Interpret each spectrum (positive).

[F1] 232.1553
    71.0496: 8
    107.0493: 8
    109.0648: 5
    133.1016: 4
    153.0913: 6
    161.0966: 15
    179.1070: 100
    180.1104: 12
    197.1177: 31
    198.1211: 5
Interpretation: Likely formula C11H18O4 ([M+NH4]+, ion C11H22NO4+). Elutes at 1.6 min.
Peak formulas, by exact mass: 71.0496 C4H7O+ (C7H15NO3 lost) | 107.0493 C7H7O+ (C4H15NO3 lost) | 109.0648 C7H9O+ (C4H13NO3 lost) | 133.1016 C10H13+ (CH9NO4 lost) | 153.0913 C9H13O2+ (C2H9NO2 lost) | 161.0966 C11H13O+ (H9NO3 lost) | 179.1070 C11H15O2+ (2 H2O + NH3 lost) | 197.1177 C11H17O3+ (H2O + NH3 lost)

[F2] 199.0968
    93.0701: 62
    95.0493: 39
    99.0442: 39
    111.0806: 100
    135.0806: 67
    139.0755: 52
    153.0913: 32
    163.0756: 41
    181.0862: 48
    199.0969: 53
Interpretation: Composition C10H15O4+; not identified further. Elutes at 1.7 min.
Peak formulas, by exact mass: 93.0701 C7H9+ (C3H6O4 lost) | 95.0493 C6H7O+ (C4H8O3 lost) | 99.0442 C5H7O2+ (C5H8O2 lost) | 111.0806 C7H11O+ (C3H4O3 lost) | 135.0806 C9H11O+ (CH2O2 + H2O lost) | 139.0755 C8H11O2+ (C2H4O2 lost) | 153.0913 C9H13O2+ (CH2O2 lost) | 163.0756 C10H11O2+ (2 H2O lost) | 181.0862 C10H13O3+ (H2O lost) | 199.0969 C10H15O4+ (precursor)

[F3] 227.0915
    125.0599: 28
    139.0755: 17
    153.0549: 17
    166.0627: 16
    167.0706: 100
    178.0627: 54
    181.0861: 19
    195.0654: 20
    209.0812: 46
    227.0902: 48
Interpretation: Composition C11H15O5+; not identified further. Elutes at 1.7 min.
Peak formulas, by exact mass: 125.0599 C7H9O2+ (C4H6O3 lost) | 139.0755 C8H11O2+ (C3H4O3 lost) | 153.0549 C8H9O3+ (C3H6O2 lost) | 166.0627 C9H10O3+• | 167.0706 C9H11O3+ (C2H4O2 lost) | 178.0627 C10H10O3+• | 181.0861 C10H13O3+ (CH2O2 lost) | 195.0654 C10H11O4+ (CH4O lost) | 209.0812 C11H13O4+ (H2O lost) | 227.0902 C11H15O5+ (precursor)

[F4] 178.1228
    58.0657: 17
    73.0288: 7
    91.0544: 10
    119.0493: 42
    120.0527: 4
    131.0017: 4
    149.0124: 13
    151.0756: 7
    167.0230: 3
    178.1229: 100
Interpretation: Composition C11H16NO+; not identified further. Elutes at 1.8 min.
Peak formulas, by exact mass: 58.0657 C3H8N+ (C8H8O lost) | 91.0544 C7H7+ (C4H9NO lost) | 119.0493 C8H7O+ (C3H9N lost) | 178.1229 C11H16NO+ (precursor)
Candidates for C11H16NO [M]+, with the chance of each: 0.16 (2-formylphenyl)methyl-trimethylazanium, C[N+](C)(C)Cc1ccccc1C=O | 0.09 trimethyl(phenacyl)azanium, C[N+](C)(C)CC(=O)c1ccccc1 | 0.06 (3-formylphenyl)methyl-trimethylazanium, C[N+](C)(C)Cc1cccc(C=O)c1 | 0.69 other

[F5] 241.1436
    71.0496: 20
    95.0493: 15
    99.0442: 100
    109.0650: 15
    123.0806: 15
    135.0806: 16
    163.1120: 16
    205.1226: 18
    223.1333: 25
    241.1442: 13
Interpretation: Composition C13H21O4+; not identified further. Elutes at 1.9 min.
Peak formulas, by exact mass: 71.0496 C4H7O+ (C9H14O3 lost) | 95.0493 C6H7O+ (C7H14O3 lost) | 99.0442 C5H7O2+ (C8H14O2 lost) | 109.0650 C7H9O+ (C6H12O3 lost) | 123.0806 C8H11O+ (C5H10O3 lost) | 135.0806 C9H11O+ (C4H10O3 lost) | 163.1120 C11H15O+ (C2H6O3 lost) | 205.1226 C13H17O2+ (2 H2O lost) | 223.1333 C13H19O3+ (H2O lost) | 241.1442 C13H21O4+ (precursor)
Candidates for C13H20O4 [M+H]+, with the chance of each: 0.10 tridecane-2,5,8,11-tetrone, CCC(=O)CCC(=O)CCC(=O)CCC(C)=O | 0.06 tridecane-2,5,8,12-tetrone, CC(=O)CCCC(=O)CCC(=O)CCC(C)=O | 0.06 tridecane-2,5,9,12-tetrone, CC(=O)CCC(=O)CCCC(=O)CCC(C)=O | 0.78 other

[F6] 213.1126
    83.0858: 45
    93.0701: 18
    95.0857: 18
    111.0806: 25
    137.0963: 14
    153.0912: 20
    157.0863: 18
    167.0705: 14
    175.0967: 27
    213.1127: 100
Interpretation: Composition C11H17O4+; not identified further. Elutes at 2.0 min.
Peak formulas, by exact mass: 83.0858 C6H11+ (C5H6O4 lost) | 93.0701 C7H9+ (C4H8O4 lost) | 95.0857 C7H11+ (C4H6O4 lost) | 111.0806 C7H11O+ (C4H6O3 lost) | 137.0963 C9H13O+ (C2H4O3 lost) | 153.0912 C9H13O2+ (C2H4O2 lost) | 157.0863 C8H13O3+ (C3H4O lost) | 167.0705 C9H11O3+ (C2H6O lost) | 175.0967 C8H15O4+ (C3H2 lost) | 213.1127 C11H17O4+ (precursor)

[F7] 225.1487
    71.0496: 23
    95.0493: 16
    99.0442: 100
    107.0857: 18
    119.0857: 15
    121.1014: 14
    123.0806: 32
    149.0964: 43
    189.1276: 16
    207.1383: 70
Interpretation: Composition C13H21O3+; not identified further. Elutes at 2.0 min.
Peak formulas, by exact mass: 71.0496 C4H7O+ (C9H14O2 lost) | 95.0493 C6H7O+ (C7H14O2 lost) | 99.0442 C5H7O2+ (C8H14O lost) | 107.0857 C8H11+ (C5H10O3 lost) | 119.0857 C9H11+ (C4H10O3 lost) | 121.1014 C9H13+ (C4H8O3 lost) | 123.0806 C8H11O+ (C5H10O2 lost) | 149.0964 C10H13O+ (C3H8O2 lost) | 189.1276 C13H17O+ (2 H2O lost) | 207.1383 C13H19O2+ (H2O lost)

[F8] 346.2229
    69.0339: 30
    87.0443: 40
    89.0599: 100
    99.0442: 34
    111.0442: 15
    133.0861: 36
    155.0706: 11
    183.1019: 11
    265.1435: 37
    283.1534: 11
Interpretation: Likely formula C17H28O6 ([M+NH4]+, ion C17H32NO6+). Elutes at 2.1 min.
Peak formulas, by exact mass: 69.0339 C4H5O+ | 87.0443 C4H7O2+ | 89.0599 C4H9O2+ | 99.0442 C5H7O2+ | 111.0442 C6H7O2+ | 133.0861 C6H13O3+ | 155.0706 C8H11O3+ (C9H21NO3 lost) | 183.1019 C10H15O3+ (C7H17NO3 lost) | 265.1435 C15H21O4+ (C2H11NO2 lost) | 283.1534 C15H23O5+ (C2H9NO lost)

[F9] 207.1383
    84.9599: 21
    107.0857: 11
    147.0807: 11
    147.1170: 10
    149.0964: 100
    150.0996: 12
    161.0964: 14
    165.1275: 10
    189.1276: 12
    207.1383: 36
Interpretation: Composition C13H19O2+; not identified further. Possibly formed in the source. Elutes at 2.1 min.
Peak formulas, by exact mass: 107.0857 C8H11+ (C5H8O2 lost) | 147.0807 C10H11O+ (C3H8O lost) | 147.1170 C11H15+ (C2H4O2 lost) | 149.0964 C10H13O+ (C3H6O lost) | 161.0964 C11H13O+ (C2H6O lost) | 165.1275 C11H17O+ (C2H2O lost) | 189.1276 C13H17O+ (H2O lost) | 207.1383 C13H19O2+ (precursor)

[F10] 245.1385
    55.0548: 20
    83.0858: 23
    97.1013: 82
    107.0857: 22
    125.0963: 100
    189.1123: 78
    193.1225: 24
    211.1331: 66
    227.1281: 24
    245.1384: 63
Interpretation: Composition C12H21O5+; not identified further. Elutes at 2.2 min.
Peak formulas, by exact mass: 55.0548 C4H7+ (C8H14O5 lost) | 83.0858 C6H11+ (C6H10O5 lost) | 97.1013 C7H13+ (C5H8O5 lost) | 107.0857 C8H11+ (C4H10O5 lost) | 125.0963 C8H13O+ (C4H8O4 lost) | 189.1123 C9H17O4+ (C3H4O lost) | 227.1281 C12H19O4+ (H2O lost) | 245.1384 C12H21O5+ (precursor)

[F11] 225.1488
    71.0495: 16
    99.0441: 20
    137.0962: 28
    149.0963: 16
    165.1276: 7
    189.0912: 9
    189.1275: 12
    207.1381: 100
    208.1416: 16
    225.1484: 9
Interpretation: Composition C13H21O3+; not identified further. Elutes at 2.3 min.
Peak formulas, by exact mass: 71.0495 C4H7O+ (C9H14O2 lost) | 99.0441 C5H7O2+ (C8H14O lost) | 137.0962 C9H13O+ (C4H8O2 lost) | 149.0963 C10H13O+ (C3H8O2 lost) | 165.1276 C11H17O+ (C2H4O2 lost) | 189.1275 C13H17O+ (2 H2O lost) | 207.1381 C13H19O2+ (H2O lost) | 225.1484 C13H21O3+ (precursor)

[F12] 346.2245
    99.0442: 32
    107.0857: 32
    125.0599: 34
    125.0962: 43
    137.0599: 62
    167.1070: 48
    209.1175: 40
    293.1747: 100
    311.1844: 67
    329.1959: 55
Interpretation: Likely formula C17H28O6 ([M+NH4]+, ion C17H32NO6+). Elutes at 2.4 min.
Peak formulas, by exact mass: 99.0442 C5H7O2+ | 107.0857 C8H11+ | 125.0599 C7H9O2+ | 125.0962 C8H13O+ | 137.0599 C8H9O2+ | 167.1070 C10H15O2+ (C7H17NO4 lost) | 293.1747 C17H25O4+ (2 H2O + NH3 lost) | 311.1844 C17H27O5+ (H2O + NH3 lost) | 329.1959 C17H29O6+ (NH3 lost)

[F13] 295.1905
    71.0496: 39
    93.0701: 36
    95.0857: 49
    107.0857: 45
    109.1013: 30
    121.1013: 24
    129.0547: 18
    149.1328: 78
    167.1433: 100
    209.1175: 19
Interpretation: Composition C17H27O4+; not identified further. Elutes at 2.5 min.
Peak formulas, by exact mass: 71.0496 C4H7O+ | 93.0701 C7H9+ | 95.0857 C7H11+ | 107.0857 C8H11+ (C9H16O4 lost) | 109.1013 C8H13+ (C9H14O4 lost) | 121.1013 C9H13+ (C8H14O4 lost) | 129.0547 C6H9O3+ (C11H18O lost) | 149.1328 C11H17+ (C6H10O4 lost) | 167.1433 C11H19O+ (C6H8O3 lost) | 209.1175 C12H17O3+ (C5H10O lost)

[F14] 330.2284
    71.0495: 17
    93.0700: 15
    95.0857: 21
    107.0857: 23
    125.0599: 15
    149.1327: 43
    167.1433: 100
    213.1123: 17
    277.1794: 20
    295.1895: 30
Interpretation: Likely formula C17H28O5 ([M+NH4]+, ion C17H32NO5+). Elutes at 2.5 min.
Peak formulas, by exact mass: 71.0495 C4H7O+ | 93.0700 C7H9+ | 95.0857 C7H11+ | 107.0857 C8H11+ | 125.0599 C7H9O2+ | 149.1327 C11H17+ (C6H15NO5 lost) | 167.1433 C11H19O+ (C6H13NO4 lost) | 213.1123 C11H17O4+ (C6H15NO lost) | 277.1794 C17H25O3+ (2 H2O + NH3 lost) | 295.1895 C17H27O4+ (H2O + NH3 lost)

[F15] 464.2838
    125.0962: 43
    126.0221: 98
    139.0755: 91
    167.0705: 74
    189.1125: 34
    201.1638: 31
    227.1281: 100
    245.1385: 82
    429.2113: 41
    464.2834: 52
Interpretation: Composition C26H42NO4S+; not identified further. Possibly formed in the source. Elutes at 2.7 min.
Peak formulas, by exact mass: 125.0962 C8H13O+ | 126.0221 C2H8NO3S+ | 139.0755 C8H11O2+ | 167.0705 C9H11O3+ | 189.1125 C9H17O4+ | 201.1638 C15H21+ | 227.1281 C12H19O4+ | 464.2834 C26H42NO4S+ (precursor)

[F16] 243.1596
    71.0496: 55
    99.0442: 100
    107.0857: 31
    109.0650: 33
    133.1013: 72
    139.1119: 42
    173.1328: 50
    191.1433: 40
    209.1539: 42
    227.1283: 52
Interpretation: Likely formula C13H22O4 ([M+H]+, ion C13H23O4+). Elutes at 2.8 min.
Peak formulas, by exact mass: 71.0496 C4H7O+ (C9H16O3 lost) | 99.0442 C5H7O2+ (C8H16O2 lost) | 107.0857 C8H11+ (C5H12O4 lost) | 109.0650 C7H9O+ (C6H14O3 lost) | 133.1013 C10H13+ (C3H10O4 lost) | 139.1119 C9H15O+ (C4H8O3 lost) | 227.1283 C12H19O4+ (CH4 lost)

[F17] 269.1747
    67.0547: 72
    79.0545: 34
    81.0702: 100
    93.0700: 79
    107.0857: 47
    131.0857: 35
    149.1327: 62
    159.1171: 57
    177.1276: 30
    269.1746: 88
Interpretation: Composition C15H25O4+; not identified further. Elutes at 2.8 min.
Peak formulas, by exact mass: 67.0547 C5H7+ | 79.0545 C6H7+ (C9H18O4 lost) | 81.0702 C6H9+ (C9H16O4 lost) | 93.0700 C7H9+ (C8H16O4 lost) | 107.0857 C8H11+ (C7H14O4 lost) | 131.0857 C10H11+ (C5H14O4 lost) | 149.1327 C11H17+ (C4H8O4 lost) | 159.1171 C12H15+ (C3H10O4 lost) | 177.1276 C12H17O+ (C3H8O3 lost) | 269.1746 C15H25O4+ (precursor)

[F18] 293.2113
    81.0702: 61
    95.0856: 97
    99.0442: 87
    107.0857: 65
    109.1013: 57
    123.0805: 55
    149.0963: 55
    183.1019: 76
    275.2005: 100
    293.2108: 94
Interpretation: Composition C18H29O3+; not identified further. Elutes at 3.1 min.
Peak formulas, by exact mass: 81.0702 C6H9+ | 95.0856 C7H11+ (C11H18O3 lost) | 99.0442 C5H7O2+ (C13H22O lost) | 107.0857 C8H11+ (C10H18O3 lost) | 109.1013 C8H13+ (C10H16O3 lost) | 123.0805 C8H11O+ (C10H18O2 lost) | 149.0963 C10H13O+ (C8H16O2 lost) | 183.1019 C10H15O3+ (C8H14 lost) | 275.2005 C18H27O2+ (H2O lost) | 293.2108 C18H29O3+ (precursor)

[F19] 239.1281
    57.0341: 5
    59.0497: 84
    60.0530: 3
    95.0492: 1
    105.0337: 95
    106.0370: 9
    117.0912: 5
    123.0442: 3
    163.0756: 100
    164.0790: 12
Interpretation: Likely formula C13H18O4 ([M+H]+, ion C13H19O4+). Class: Benzene and substituted derivatives. Elutes at 3.1 min.
Peak formulas, by exact mass: 57.0341 C3H5O+ (C10H14O3 lost) | 59.0497 C3H7O+ (C10H12O3 lost) | 105.0337 C7H5O+ (C6H14O3 lost) | 117.0912 C6H13O2+ (C7H6O2 lost) | 163.0756 C10H11O2+ (C3H8O2 lost)
Candidates for C13H18O4 [M+H]+, with the chance of each: 0.05 1-(1-hydroxypropan-2-yloxy)propan-2-yl benzoate, CC(CO)OCC(C)OC(=O)c1ccccc1 | 0.04 3-(3-hydroxypropoxy)propyl benzoate, O=C(OCCCOCCCO)c1ccccc1 | 0.03 1-(2-hydroxypropoxy)propan-2-yl benzoate, CC(O)COCC(C)OC(=O)c1ccccc1 | 0.88 other

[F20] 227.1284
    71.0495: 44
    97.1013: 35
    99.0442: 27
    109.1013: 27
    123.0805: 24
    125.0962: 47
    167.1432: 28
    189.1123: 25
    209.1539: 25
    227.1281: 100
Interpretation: Composition C12H19O4+; not identified further. Possibly formed in the source. Elutes at 3.1 min.
Peak formulas, by exact mass: 71.0495 C4H7O+ (C8H12O3 lost) | 97.1013 C7H13+ (C5H6O4 lost) | 99.0442 C5H7O2+ (C7H12O2 lost) | 109.1013 C8H13+ (C4H6O4 lost) | 123.0805 C8H11O+ (C4H8O3 lost) | 125.0962 C8H13O+ (C4H6O3 lost) | 189.1123 C9H17O4+ (C3H2 lost) | 227.1281 C12H19O4+ (precursor)

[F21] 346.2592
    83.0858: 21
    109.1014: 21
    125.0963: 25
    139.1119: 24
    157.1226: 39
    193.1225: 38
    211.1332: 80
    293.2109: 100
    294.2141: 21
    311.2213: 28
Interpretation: Likely formula C18H32O5 ([M+NH4]+, ion C18H36NO5+). Elutes at 3.1 min.
Peak formulas, by exact mass: 83.0858 C6H11+ | 109.1014 C8H13+ | 125.0963 C8H13O+ | 139.1119 C9H15O+ | 157.1226 C9H17O2+ (C9H19NO3 lost) | 293.2109 C18H29O3+ (2 H2O + NH3 lost) | 311.2213 C18H31O4+ (H2O + NH3 lost)

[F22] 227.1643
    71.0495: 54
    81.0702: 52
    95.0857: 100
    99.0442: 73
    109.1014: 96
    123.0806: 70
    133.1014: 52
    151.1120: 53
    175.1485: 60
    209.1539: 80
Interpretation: Likely formula C13H22O3 ([M+H]+, ion C13H23O3+). Elutes at 3.1 min.
Peak formulas, by exact mass: 71.0495 C4H7O+ (C9H16O2 lost) | 81.0702 C6H9+ (C7H14O3 lost) | 95.0857 C7H11+ (C6H12O3 lost) | 99.0442 C5H7O2+ (C8H16O lost) | 109.1014 C8H13+ (C5H10O3 lost) | 123.0806 C8H11O+ (C5H12O2 lost) | 133.1014 C10H13+ (C3H10O3 lost) | 151.1120 C10H15O+ (C3H8O2 lost) | 209.1539 C13H21O2+ (H2O lost)

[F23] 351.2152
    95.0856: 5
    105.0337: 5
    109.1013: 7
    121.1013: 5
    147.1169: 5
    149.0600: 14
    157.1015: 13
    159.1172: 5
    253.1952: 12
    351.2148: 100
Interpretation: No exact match. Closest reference: FA 18:3;O2 ([M+H-H2O]+ 293.2111), shifted by +58.0055 (+C2H2O2). Ion formula C20H31O5+. The scaffold is a hypothesis. Elutes at 3.2 min.
Peak formulas, by exact mass: 95.0856 C7H11+ | 109.1013 C8H13+ | 121.1013 C9H13+ | 147.1169 C11H15+ | 149.0600 C9H9O2+ | 157.1015 C12H13+ (C8H18O5 lost) | 159.1172 C12H15+ (C8H16O5 lost) | 351.2148 C20H31O5+ (precursor)

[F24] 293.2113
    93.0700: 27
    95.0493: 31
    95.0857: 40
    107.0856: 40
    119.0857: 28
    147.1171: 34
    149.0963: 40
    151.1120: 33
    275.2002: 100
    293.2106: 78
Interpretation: Composition C18H29O3+; not identified further. Elutes at 3.2 min.
Peak formulas, by exact mass: 93.0700 C7H9+ | 95.0493 C6H7O+ (C12H22O2 lost) | 95.0857 C7H11+ (C11H18O3 lost) | 107.0856 C8H11+ (C10H18O3 lost) | 119.0857 C9H11+ (C9H18O3 lost) | 147.1171 C11H15+ (C7H14O3 lost) | 149.0963 C10H13O+ (C8H16O2 lost) | 151.1120 C10H15O+ (C8H14O2 lost) | 275.2002 C18H27O2+ (H2O lost) | 293.2106 C18H29O3+ (precursor)

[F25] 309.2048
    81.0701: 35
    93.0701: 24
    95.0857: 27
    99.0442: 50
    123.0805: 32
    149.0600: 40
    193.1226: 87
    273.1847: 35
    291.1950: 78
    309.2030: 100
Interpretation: No confident match or formula. Elutes at 3.3 min.

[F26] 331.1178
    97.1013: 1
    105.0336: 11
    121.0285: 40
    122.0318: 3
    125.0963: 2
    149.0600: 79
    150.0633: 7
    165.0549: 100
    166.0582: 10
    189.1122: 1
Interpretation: Likely formula C18H18O6 ([M+H]+, ion C18H19O6+). Class: Benzene and substituted derivatives. Elutes at 3.3 min.
Peak formulas, by exact mass: 105.0336 C7H5O+ | 121.0285 C7H5O2+ | 149.0600 C9H9O2+ (C9H10O4 lost) | 165.0549 C9H9O3+ (C9H10O3 lost)
Candidates for C18H18O6 [M+H]+, with the chance of each: 0.15 O=C(OCCOCCOC(=O)c1ccc(O)cc1)c1ccccc1 (in silico) | 0.03 O=C(OCCOCCOC(=O)c1ccccc1O)c1ccccc1 (in silico) | 0.82 other

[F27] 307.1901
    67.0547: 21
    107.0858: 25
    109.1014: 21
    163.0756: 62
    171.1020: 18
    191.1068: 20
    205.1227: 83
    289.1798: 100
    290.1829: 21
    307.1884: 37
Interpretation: Composition C18H27O4+; not identified further. Elutes at 3.4 min.
Peak formulas, by exact mass: 67.0547 C5H7+ | 107.0858 C8H11+ | 109.1014 C8H13+ (C10H14O4 lost) | 163.0756 C10H11O2+ (C8H16O2 lost) | 171.1020 C9H15O3+ (C9H12O lost) | 191.1068 C12H15O2+ (C6H12O2 lost) | 205.1227 C13H17O2+ (C5H10O2 lost) | 289.1798 C18H25O3+ (H2O lost) | 307.1884 C18H27O4+ (precursor)

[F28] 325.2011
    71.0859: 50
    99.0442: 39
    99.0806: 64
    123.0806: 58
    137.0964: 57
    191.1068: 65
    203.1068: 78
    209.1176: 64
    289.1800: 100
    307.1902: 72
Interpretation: Composition C18H29O5+; not identified further. Elutes at 3.4 min.
Peak formulas, by exact mass: 71.0859 C5H11+ | 99.0442 C5H7O2+ | 99.0806 C6H11O+ | 123.0806 C8H11O+ | 137.0964 C9H13O+ (C9H16O4 lost) | 191.1068 C12H15O2+ (C6H14O3 lost) | 209.1176 C12H17O3+ (C6H12O2 lost) | 289.1800 C18H25O3+ (2 H2O lost) | 307.1902 C18H27O4+ (H2O lost)

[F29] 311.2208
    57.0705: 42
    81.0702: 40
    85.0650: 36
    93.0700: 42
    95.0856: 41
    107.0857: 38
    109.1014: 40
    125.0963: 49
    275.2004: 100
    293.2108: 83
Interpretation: Composition C18H31O4+; not identified further. Elutes at 3.5 min.
Peak formulas, by exact mass: 57.0705 C4H9+ | 81.0702 C6H9+ | 85.0650 C5H9O+ | 93.0700 C7H9+ | 95.0856 C7H11+ | 107.0857 C8H11+ | 109.1014 C8H13+ | 125.0963 C8H13O+ (C10H18O3 lost) | 275.2004 C18H27O2+ (2 H2O lost) | 293.2108 C18H29O3+ (H2O lost)

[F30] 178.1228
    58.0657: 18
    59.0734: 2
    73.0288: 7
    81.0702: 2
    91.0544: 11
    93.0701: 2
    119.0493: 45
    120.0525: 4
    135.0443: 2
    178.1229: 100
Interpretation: Composition C11H16NO+; not identified further. Elutes at 3.5 min.
Peak formulas, by exact mass: 58.0657 C3H8N+ (C8H8O lost) | 81.0702 C6H9+ (C5H7NO lost) | 91.0544 C7H7+ (C4H9NO lost) | 93.0701 C7H9+ (C4H7NO lost) | 119.0493 C8H7O+ (C3H9N lost) | 178.1229 C11H16NO+ (precursor)
Candidates for C11H16NO [M]+, with the chance of each: 0.16 (2-formylphenyl)methyl-trimethylazanium, C[N+](C)(C)Cc1ccccc1C=O | 0.09 trimethyl(phenacyl)azanium, C[N+](C)(C)CC(=O)c1ccccc1 | 0.06 (3-formylphenyl)methyl-trimethylazanium, C[N+](C)(C)Cc1cccc(C=O)c1 | 0.69 other

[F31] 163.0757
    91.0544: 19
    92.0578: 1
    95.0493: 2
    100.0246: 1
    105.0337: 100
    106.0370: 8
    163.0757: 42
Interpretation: Composition C10H11O2+; not identified further. Elutes at 3.6 min.
Peak formulas, by exact mass: 91.0544 C7H7+ (C3H4O2 lost) | 105.0337 C7H5O+ (C3H6O lost) | 163.0757 C10H11O2+ (precursor)
Candidates, with the chance of each: 0.21 Allyl benzoate, C=CCOC(=O)c1ccccc1 as [M+H]+ | 0.11 Benzoylacetone, CC(=O)CC(=O)c1ccccc1 as [M+H]+ | 0.06 3-hydroxypropyl benzoate, O=C(OCCCO)c1ccccc1 as [M+H-H2O]+ | 0.62 other

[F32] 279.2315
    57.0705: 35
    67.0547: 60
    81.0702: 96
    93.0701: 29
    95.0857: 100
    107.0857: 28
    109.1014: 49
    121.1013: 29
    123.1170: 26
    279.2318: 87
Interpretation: Composition C18H31O2+; not identified further. Class: Fatty Acyls. Elutes at 3.7 min.
Peak formulas, by exact mass: 57.0705 C4H9+ | 67.0547 C5H7+ | 81.0702 C6H9+ (C12H22O2 lost) | 93.0701 C7H9+ (C11H22O2 lost) | 95.0857 C7H11+ (C11H20O2 lost) | 107.0857 C8H11+ (C10H20O2 lost) | 109.1014 C8H13+ (C10H18O2 lost) | 121.1013 C9H13+ (C9H18O2 lost) | 123.1170 C9H15+ (C9H16O2 lost) | 279.2318 C18H31O2+ (precursor)

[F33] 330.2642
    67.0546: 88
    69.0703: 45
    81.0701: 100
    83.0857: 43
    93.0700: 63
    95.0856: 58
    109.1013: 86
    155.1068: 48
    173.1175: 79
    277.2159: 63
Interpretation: Composition C18H36NO4+; not identified further. Elutes at 3.7 min.
Peak formulas, by exact mass: 67.0546 C5H7+ | 69.0703 C5H9+ | 81.0701 C6H9+ | 83.0857 C6H11+ | 93.0700 C7H9+ | 95.0856 C7H11+ | 109.1013 C8H13+ | 155.1068 C9H15O2+ (C9H21NO2 lost) | 173.1175 C9H17O3+ (C9H19NO lost) | 277.2159 C18H29O2+ (2 H2O + NH3 lost)

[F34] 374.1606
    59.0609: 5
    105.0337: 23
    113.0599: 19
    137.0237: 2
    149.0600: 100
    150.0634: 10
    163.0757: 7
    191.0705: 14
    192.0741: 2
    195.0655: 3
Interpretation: Likely formula C20H20O6 ([M+NH4]+, ion C20H24NO6+). Elutes at 3.8 min.
Peak formulas, by exact mass: 105.0337 C7H5O+ | 113.0599 C6H9O2+ | 149.0600 C9H9O2+ | 163.0757 C10H11O2+ | 191.0705 C11H11O3+ (C9H13NO3 lost)

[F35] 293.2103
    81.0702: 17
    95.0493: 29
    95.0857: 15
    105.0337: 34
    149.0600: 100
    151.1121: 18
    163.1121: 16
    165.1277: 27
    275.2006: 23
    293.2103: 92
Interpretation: Composition C18H29O3+; not identified further. Elutes at 3.9 min.
Peak formulas, by exact mass: 81.0702 C6H9+ | 95.0493 C6H7O+ (C12H22O2 lost) | 95.0857 C7H11+ (C11H18O3 lost) | 105.0337 C7H5O+ (C11H24O2 lost) | 149.0600 C9H9O2+ (C9H20O lost) | 151.1121 C10H15O+ (C8H14O2 lost) | 163.1121 C11H15O+ (C7H14O2 lost) | 165.1277 C11H17O+ (C7H12O2 lost) | 275.2006 C18H27O2+ (H2O lost) | 293.2103 C18H29O3+ (precursor)

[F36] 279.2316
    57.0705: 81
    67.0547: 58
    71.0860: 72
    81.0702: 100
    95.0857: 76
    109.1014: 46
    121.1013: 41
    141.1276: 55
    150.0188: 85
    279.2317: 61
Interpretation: Composition C18H31O2+; not identified further. Elutes at 4.0 min.
Peak formulas, by exact mass: 57.0705 C4H9+ | 67.0547 C5H7+ | 71.0860 C5H11+ | 81.0702 C6H9+ (C12H22O2 lost) | 95.0857 C7H11+ (C11H20O2 lost) | 109.1014 C8H13+ (C10H18O2 lost) | 121.1013 C9H13+ (C9H18O2 lost) | 141.1276 C9H17O+ (C9H14O lost) | 279.2317 C18H31O2+ (precursor)

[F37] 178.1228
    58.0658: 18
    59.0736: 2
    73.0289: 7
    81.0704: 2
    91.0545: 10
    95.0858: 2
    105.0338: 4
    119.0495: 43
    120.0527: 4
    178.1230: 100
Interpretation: Composition C11H16NO+; not identified further. Elutes at 4.0 min.
Peak formulas, by exact mass: 58.0658 C3H8N+ (C8H8O lost) | 91.0545 C7H7+ (C4H9NO lost) | 105.0338 C7H5O+ (C4H11N lost) | 119.0495 C8H7O+ (C3H9N lost) | 178.1230 C11H16NO+ (precursor)
Candidates for C11H16NO [M]+, with the chance of each: 0.34 (3-formylphenyl)methyl-trimethylazanium, C[N+](C)(C)Cc1cccc(C=O)c1 | 0.27 (2-formylphenyl)methyl-trimethylazanium, C[N+](C)(C)Cc1ccccc1C=O | 0.16 trimethyl(phenacyl)azanium, C[N+](C)(C)CC(=O)c1ccccc1 | 0.04 (4-formylphenyl)methyl-trimethylazanium, C[N+](C)(C)Cc1ccc(C=O)cc1 | 0.19 other

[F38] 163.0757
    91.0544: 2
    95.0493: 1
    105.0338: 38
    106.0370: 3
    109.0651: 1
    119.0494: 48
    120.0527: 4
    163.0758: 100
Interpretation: Composition C10H11O2+; not identified further. Elutes at 4.1 min.
Peak formulas, by exact mass: 105.0338 C7H5O+ (C3H6O lost) | 119.0494 C8H7O+ (C2H4O lost) | 163.0758 C10H11O2+ (precursor)

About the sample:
Organism: Homo sapiens
Instrument: Q Exactive
Extract: ethanol-water (9:1)
Material: feces
Method: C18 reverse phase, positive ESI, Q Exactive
Time: day 6
